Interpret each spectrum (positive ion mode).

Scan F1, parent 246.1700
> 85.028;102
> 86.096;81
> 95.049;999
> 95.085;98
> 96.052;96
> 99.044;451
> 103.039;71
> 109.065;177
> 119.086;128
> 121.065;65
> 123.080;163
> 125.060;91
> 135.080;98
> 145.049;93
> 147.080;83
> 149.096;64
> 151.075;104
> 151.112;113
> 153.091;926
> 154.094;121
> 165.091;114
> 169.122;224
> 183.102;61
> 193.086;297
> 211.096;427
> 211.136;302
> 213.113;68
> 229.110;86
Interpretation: Likely formula C12H20O4 ([M+NH4]+, ion C12H24NO4+). Observed at 1.6 min.

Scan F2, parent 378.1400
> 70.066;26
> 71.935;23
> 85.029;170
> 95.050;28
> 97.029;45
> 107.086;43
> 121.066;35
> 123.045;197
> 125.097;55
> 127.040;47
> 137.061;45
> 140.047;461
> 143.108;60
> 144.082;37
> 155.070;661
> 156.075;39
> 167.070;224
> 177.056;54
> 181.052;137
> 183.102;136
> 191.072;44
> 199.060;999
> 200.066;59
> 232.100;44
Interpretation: [M+NH4]+ of C15H20O10: Glucosyringic acid, COc1cc(C(=O)O)cc(OC)c1OC1OC(CO)C(O)C(O)C1O, or an isomer much like it. Likely class: Tannins. Observed at 0.9 min.
Possible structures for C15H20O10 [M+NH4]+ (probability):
39% Glucosyringic acid, COc1cc(C(=O)O)cc(OC)c1OC1OC(CO)C(O)C(O)C1O
12% Benzoic acid + 1O, 2MeO, O-Hex, COc1cc(C(=O)OC2OC(CO)C(O)C(O)C2O)cc(OC)c1O
49% none of these

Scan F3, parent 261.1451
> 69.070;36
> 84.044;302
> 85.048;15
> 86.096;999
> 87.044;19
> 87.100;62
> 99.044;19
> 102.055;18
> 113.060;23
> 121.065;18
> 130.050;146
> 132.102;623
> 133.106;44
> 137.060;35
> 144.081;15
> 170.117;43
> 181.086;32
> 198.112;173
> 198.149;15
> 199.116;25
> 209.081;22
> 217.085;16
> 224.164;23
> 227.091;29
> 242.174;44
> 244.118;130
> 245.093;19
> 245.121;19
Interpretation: C11H20N2O5, seen as [M+H]+. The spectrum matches gamma-Glutamylleucine, CC(C)CC(NC(=O)CCC(N)C(=O)O)C(=O)O (MSI level 2). Isomers are not excluded. Observed at 0.7 min.

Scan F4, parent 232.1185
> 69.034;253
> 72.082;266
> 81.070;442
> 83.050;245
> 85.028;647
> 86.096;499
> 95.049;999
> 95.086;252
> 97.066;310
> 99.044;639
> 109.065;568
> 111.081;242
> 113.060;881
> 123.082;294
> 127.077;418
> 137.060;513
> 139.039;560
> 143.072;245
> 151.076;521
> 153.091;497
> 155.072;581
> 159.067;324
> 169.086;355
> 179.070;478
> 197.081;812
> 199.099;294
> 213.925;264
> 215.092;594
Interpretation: Ion formula C10H18NO5+; adduct and structure open. Observed at 1.0 min.

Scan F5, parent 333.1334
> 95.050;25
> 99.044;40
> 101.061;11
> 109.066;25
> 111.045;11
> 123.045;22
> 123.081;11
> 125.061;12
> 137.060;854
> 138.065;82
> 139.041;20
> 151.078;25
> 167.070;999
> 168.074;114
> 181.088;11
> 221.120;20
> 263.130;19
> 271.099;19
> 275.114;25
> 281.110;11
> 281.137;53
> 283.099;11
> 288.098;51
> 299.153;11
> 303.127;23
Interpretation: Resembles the [M+H]+ spectrum of Epiafzelechin Trimethyl Ether (COc1ccc(C2Oc3cc(OC)cc(OC)c3CC2O)cc1, m/z 317.1384); the precursor differs by +O. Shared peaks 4, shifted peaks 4. Ion C18H21O6+, neutral C18H20O6. Treat the relationship as a lead only. Observed at 1.5 min.

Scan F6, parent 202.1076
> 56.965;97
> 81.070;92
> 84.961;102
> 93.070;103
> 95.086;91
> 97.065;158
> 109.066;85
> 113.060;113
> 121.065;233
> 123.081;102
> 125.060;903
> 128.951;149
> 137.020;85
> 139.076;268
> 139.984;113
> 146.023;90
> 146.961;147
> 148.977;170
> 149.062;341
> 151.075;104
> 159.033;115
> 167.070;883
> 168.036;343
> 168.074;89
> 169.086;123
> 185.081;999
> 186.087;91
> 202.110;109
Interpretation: Likely formula C9H12O4 ([M+NH4]+, ion C9H16NO4+). Observed at 0.9 min.

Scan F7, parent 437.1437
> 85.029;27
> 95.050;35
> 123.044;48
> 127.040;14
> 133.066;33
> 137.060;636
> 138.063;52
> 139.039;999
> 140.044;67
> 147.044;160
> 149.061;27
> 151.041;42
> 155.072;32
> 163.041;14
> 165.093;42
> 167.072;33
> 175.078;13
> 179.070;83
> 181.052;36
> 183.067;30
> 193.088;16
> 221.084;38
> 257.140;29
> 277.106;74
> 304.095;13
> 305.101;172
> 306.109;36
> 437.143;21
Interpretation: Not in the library, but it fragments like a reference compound (OCC1OC(Oc2cc(O)c3c(c2)OC(c2ccc(O)c(O)c2)C(O)C3)C(O)C1O) offset by +14.0157 = +CH2. 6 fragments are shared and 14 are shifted. Likely C21H24O10, observed as [M+H]+. Suggests one more CH2 (methylated form or homolog). The scaffold is a hypothesis. Observed at 1.8 min.

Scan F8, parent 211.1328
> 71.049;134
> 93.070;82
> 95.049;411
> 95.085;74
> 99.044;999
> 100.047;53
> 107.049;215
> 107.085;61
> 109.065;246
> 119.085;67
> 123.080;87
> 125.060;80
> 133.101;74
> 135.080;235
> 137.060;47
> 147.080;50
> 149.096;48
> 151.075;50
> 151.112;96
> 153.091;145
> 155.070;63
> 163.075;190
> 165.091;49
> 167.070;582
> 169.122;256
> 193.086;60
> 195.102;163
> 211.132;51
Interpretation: Likely formula C12H18O3 ([M+H]+, ion C12H19O3+). Observed at 1.6 min.

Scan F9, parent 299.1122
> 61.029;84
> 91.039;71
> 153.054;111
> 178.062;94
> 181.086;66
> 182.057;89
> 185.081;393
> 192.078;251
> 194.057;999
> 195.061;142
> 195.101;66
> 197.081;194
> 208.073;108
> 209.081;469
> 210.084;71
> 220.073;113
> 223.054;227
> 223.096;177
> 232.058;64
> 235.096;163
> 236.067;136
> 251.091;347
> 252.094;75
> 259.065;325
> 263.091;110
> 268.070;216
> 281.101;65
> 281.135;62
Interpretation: Ion formula C14H19O7+; adduct and structure open. Observed at 1.7 min.

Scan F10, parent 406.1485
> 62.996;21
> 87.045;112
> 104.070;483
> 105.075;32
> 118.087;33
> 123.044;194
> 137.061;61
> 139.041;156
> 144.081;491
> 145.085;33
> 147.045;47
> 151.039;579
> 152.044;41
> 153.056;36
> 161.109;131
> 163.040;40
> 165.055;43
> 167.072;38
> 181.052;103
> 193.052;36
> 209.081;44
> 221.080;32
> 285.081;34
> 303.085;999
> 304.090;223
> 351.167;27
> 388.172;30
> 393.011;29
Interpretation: Likely formula C20H23NO8 ([M+H]+, ion C20H24NO8+). Likely class: Flavonoids. Observed at 1.0 min.
Possible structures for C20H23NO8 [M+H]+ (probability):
20% O=C(O)CCCNCc1c(O)cc(O)c2c1OC(c1ccc(O)c(O)c1)C(O)C2 (in silico)
80% none of these

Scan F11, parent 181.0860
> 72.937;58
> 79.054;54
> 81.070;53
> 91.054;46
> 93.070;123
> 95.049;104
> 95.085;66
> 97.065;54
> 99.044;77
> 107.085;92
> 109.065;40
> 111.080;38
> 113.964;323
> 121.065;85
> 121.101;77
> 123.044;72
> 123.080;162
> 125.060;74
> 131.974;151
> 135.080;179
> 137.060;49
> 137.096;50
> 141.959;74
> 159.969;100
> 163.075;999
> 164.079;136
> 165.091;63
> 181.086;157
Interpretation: Ion formula C10H13O3+; adduct and structure open. Observed at 1.9 min.

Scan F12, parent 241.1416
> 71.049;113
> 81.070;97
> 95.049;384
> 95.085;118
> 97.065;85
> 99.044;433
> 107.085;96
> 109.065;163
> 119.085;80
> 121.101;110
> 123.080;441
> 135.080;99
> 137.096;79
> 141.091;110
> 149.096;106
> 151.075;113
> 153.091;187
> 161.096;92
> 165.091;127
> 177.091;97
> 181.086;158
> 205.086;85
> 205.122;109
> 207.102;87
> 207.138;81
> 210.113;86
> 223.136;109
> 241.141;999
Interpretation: Ion formula C13H21O4+; adduct and structure open. Observed at 1.8 min.
Possible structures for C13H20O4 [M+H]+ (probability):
10% tridecane-2,5,8,11-tetrone, CCC(=O)CCC(=O)CCC(=O)CCC(C)=O
6% tridecane-2,5,8,12-tetrone, CC(=O)CCCC(=O)CCC(=O)CCC(C)=O
6% tridecane-2,5,9,12-tetrone, CC(=O)CCC(=O)CCCC(=O)CCC(C)=O
78% none of these

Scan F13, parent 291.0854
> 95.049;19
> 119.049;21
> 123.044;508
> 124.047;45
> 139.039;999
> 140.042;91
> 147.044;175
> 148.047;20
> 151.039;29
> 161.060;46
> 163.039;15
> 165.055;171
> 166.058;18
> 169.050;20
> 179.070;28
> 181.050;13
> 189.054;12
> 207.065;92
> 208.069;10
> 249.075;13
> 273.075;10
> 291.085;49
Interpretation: Level 2: epicatechin | C15H14O6 | [M+H]+ | Oc1cc(O)c2c(c1)OC(c1ccc(O)c(O)c1)C(O)C2 Ambiguous: 3`,4,4`,5,7-Pentahydroxyflavan (Oc1cc(O)c2c(c1)OC(c1ccc(O)c(O)c1)CC2O) fits too. Observed at 1.2 min.

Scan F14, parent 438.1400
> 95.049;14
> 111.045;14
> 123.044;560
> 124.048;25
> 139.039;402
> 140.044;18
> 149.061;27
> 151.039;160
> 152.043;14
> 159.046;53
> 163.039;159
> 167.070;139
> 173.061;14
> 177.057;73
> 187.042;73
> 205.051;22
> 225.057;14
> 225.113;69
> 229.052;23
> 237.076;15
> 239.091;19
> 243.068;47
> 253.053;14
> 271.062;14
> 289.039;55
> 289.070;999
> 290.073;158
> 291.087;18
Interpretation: Likely formula C20H20O10 ([M+NH4]+, ion C20H24NO10+). Observed at 1.2 min.

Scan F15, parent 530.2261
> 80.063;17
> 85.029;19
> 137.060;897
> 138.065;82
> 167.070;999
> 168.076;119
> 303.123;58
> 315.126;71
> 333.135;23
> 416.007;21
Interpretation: Likely formula C24H32O12 ([M+NH4]+, ion C24H36NO12+). Observed at 0.8 min.

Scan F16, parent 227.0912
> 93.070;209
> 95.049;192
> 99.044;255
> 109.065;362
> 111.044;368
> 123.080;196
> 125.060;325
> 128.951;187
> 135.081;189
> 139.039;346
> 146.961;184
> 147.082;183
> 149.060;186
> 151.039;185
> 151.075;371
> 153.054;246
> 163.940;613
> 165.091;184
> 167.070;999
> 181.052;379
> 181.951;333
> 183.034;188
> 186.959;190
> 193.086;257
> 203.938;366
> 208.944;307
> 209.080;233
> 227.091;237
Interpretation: Ion formula C11H15O5+; adduct and structure open. Observed at 1.4 min.
Possible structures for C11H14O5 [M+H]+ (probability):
6% Papyracillic acid A, C=C1C(C)C(C)(O)OC12OC(=O)C=C2OC
4% Setosphapyrone C, COc1cc(=O)oc(C)c1CCCC(=O)O
90% none of these

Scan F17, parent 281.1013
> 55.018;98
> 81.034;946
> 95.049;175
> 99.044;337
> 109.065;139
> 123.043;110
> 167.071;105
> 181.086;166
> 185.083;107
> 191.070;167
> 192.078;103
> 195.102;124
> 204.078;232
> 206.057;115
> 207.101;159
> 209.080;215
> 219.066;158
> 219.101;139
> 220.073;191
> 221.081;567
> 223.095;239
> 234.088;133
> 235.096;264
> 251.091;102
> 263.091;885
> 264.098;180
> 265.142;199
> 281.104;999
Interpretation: Ion formula C14H17O6+; adduct and structure open. Observed at 1.8 min.

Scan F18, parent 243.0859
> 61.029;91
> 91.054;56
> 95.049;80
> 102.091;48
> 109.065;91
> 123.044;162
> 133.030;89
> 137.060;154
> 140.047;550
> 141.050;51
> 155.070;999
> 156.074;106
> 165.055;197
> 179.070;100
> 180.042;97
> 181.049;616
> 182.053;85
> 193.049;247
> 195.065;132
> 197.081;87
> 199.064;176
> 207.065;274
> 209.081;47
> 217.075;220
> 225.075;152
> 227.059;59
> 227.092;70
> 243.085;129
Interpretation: Likely formula C11H14O6 ([M+H]+, ion C11H15O6+). Observed at 0.9 min.
Possible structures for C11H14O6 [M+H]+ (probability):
48% 2,3-dihydroxy-1-(4-hydroxy-3,5-dimethoxyphenyl)propan-1-one, COc1cc(C(=O)C(O)CO)cc(OC)c1O
4% methyl 2-hydroxy-2-(4-hydroxy-3,5-dimethoxyphenyl)acetate, COC(=O)C(O)c1cc(OC)c(O)c(OC)c1
48% none of these

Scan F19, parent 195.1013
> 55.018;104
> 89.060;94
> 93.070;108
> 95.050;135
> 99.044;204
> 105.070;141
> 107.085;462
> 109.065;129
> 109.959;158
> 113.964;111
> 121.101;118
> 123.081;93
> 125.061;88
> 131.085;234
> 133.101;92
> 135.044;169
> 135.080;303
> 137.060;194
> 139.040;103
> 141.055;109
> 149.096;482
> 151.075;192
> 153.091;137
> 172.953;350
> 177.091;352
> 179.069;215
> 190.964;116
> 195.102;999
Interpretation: Ion formula C11H15O3+; adduct and structure open. Observed at 1.2 min.

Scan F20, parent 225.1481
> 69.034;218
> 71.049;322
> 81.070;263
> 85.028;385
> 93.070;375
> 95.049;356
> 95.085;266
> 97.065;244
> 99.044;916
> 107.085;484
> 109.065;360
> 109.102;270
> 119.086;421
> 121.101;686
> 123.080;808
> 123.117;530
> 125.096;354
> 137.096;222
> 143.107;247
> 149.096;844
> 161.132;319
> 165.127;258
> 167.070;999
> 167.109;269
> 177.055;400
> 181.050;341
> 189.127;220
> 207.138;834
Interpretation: Ion formula C13H21O3+; adduct and structure open. Observed at 1.9 min.

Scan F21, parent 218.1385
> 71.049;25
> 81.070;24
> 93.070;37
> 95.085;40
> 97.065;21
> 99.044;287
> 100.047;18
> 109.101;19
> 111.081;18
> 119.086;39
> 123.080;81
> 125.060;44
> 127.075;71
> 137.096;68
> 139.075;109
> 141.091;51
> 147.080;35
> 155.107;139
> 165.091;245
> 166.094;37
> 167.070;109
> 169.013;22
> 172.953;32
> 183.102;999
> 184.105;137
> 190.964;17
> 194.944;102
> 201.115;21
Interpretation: Likely formula C10H16O4 ([M+NH4]+, ion C10H20NO4+). Observed at 1.5 min.
Possible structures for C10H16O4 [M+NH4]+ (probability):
18% 6,9-dioxo-decanoic acid, CC(=O)CCC(=O)CCCCC(=O)O
82% none of these

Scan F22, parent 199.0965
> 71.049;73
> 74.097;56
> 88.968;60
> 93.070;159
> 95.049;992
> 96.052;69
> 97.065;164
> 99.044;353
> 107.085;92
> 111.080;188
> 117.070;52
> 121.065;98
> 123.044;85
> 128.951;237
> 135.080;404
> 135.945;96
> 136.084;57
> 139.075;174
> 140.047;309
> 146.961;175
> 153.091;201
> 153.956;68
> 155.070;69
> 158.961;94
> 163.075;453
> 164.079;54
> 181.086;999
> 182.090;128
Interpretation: Ion formula C10H15O4+; adduct and structure open. Observed at 1.7 min.

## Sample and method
Organism: Homo sapiens
Instrument: Q Exactive
Preparation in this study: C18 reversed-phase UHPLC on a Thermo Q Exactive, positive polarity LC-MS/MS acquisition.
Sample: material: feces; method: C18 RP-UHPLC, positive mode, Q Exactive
Data set: ONR HumanStudy
MassIVE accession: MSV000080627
